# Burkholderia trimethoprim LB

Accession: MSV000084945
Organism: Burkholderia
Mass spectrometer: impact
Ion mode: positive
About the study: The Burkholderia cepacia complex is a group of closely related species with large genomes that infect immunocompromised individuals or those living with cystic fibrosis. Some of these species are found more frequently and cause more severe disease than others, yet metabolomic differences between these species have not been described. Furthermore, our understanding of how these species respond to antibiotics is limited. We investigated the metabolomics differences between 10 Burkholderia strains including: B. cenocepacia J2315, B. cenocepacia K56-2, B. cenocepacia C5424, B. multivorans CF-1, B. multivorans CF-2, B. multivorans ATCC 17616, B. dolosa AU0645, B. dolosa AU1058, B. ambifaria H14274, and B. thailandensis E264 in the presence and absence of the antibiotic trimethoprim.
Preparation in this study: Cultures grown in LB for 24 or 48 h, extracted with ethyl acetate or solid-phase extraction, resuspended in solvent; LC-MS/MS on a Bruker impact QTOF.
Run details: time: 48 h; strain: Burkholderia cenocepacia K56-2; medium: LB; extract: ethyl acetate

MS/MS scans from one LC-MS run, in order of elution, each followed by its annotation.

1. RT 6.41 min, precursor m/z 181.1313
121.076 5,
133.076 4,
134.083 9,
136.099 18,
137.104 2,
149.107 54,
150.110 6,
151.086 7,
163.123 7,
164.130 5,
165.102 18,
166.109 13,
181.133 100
Likely formula C10H16N2O ([M+H]+, ion C10H17N2O+).
Chance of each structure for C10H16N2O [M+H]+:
  1-oxido-2,5-di(propan-2-yl)pyrazin-1-ium, CC(C)c1c[n+]([O-])c(C(C)C)cn1 (36%)
  other (64%)
Assigned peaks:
  181.133 precursor
  165.102 C9H13N2O+
  163.123 C10H15N2+
  151.086 C8H11N2O+
  149.107 C9H13N2+
  133.076 C8H9N2+
  121.076 C7H9N2+

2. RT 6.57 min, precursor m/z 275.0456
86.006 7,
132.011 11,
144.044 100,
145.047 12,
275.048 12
Likely formula C13H10N2O3S ([M+H]+, ion C13H11N2O3S+).
Chance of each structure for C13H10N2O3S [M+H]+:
  Indolokine A4, O=C(C1=NC(C(=O)O)CS1)c1c[nH]c2ccccc12 (49%)
  other (51%)
Assigned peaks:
  275.048 precursor
  144.044 C9H6NO+
  132.011 C4H6NO2S+
  86.006 C3H4NS+

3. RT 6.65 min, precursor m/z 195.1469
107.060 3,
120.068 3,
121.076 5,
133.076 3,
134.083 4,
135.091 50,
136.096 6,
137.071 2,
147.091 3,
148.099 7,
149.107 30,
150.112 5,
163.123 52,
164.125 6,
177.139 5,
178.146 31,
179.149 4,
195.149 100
Composition C11H19N2O+; not identified further.
Assigned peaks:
  195.149 precursor
  177.139 C11H17N2+
  163.123 C10H15N2+
  149.107 C9H13N2+
  147.091 C9H11N2+
  137.071 C7H9N2O+
  135.091 C8H11N2+
  133.076 C8H9N2+
  121.076 C7H9N2+
  107.060 C6H7N2+

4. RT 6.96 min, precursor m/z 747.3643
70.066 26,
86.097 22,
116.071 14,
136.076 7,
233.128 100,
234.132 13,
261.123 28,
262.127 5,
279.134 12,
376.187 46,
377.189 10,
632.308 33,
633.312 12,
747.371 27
Likely formula C39H50N6O9 ([M+H]+, ion C39H51N6O9+). Class: Polypeptides.
Chance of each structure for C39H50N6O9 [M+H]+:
  CC(C)CC(NC(=O)C(Cc1ccccc1)NC(=O)C1CCC(=O)N1)C(=O)N1CCCC1C(=O)NC(Cc1ccc(O)cc1)C(=O)N1CCCC1C(=O)O (in silico) (16%)
  other (84%)
Assigned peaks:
  747.371 precursor
  632.308 C34H42N5O7+
  376.187 C19H26N3O5+
  261.123 C14H17N2O3+
  233.128 C13H17N2O2+
  136.076 C8H10NO+
  116.071 C5H10NO2+
  86.097 C5H12N+
  70.066 C4H8N+

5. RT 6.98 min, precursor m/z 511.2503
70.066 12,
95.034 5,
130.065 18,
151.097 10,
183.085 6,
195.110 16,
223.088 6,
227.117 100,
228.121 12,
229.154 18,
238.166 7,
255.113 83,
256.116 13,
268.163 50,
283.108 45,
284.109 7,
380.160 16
Likely formula C27H34N4O6 ([M+H]+, ion C27H35N4O6+).
Assigned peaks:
  380.160 C21H22N3O4+
  283.108 C16H15N2O3+
  255.113 C15H15N2O2+
  238.166 C10H24NO5+
  229.154 C11H21N2O3+
  227.117 C14H15N2O+
  223.088 C14H11N2O+
  130.065 C9H8N+
  70.066 C4H8N+

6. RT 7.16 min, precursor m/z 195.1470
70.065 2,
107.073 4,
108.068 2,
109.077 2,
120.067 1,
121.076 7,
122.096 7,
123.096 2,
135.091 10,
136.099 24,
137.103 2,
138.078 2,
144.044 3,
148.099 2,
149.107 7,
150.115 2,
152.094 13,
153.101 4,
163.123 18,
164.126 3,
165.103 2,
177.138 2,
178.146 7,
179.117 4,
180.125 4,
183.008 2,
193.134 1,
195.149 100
Composition C11H19N2O+; not identified further. Class: Diazines.
Assigned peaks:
  195.149 precursor
  179.117 C10H15N2O+
  177.138 C11H17N2+
  165.103 C9H13N2O+
  163.123 C10H15N2+
  153.101 C8H13N2O+
  149.107 C9H13N2+
  135.091 C8H11N2+
  122.096 C8H12N+
  121.076 C7H9N2+
  70.065 C4H8N+

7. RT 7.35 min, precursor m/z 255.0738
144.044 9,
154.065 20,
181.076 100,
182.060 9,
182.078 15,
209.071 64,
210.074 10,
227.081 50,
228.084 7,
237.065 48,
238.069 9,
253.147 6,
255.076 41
Likely formula C14H10N2O3 ([M+H]+, ion C14H11N2O3+).
Chance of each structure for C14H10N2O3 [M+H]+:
  9H-Pyrido(3,4-b)indole-3-carboxylic acid, 1-acetyl-, CC(=O)c1nc(C(=O)O)cc2c1[nH]c1ccccc12 (15%)
  O=C(O)c1cc2c([nH]c3ccccc32)c(C=CO)n1 (in silico) (10%)
  other (75%)
Assigned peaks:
  255.076 precursor
  237.065 C14H9N2O2+
  227.081 C13H11N2O2+
  209.071 C13H9N2O+
  182.060 C12H8NO+
  181.076 C12H9N2+
  154.065 C11H8N+
  144.044 C9H6NO+

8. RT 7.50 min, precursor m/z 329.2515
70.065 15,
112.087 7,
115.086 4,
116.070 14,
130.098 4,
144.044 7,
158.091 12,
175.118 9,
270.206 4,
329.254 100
Likely formula C16H32N4O3 ([M+H]+, ion C16H33N4O3+). Class: Carboxylic acids and derivatives.
Assigned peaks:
  329.254 precursor
  270.206 C15H28NO3+
  175.118 C6H15N4O2+
  158.091 C6H12N3O2+
  144.044 C9H6NO+
  130.098 C5H12N3O+
  116.070 C5H10NO2+
  115.086 C5H11N2O+
  112.087 C5H10N3+
  70.065 C4H8N+
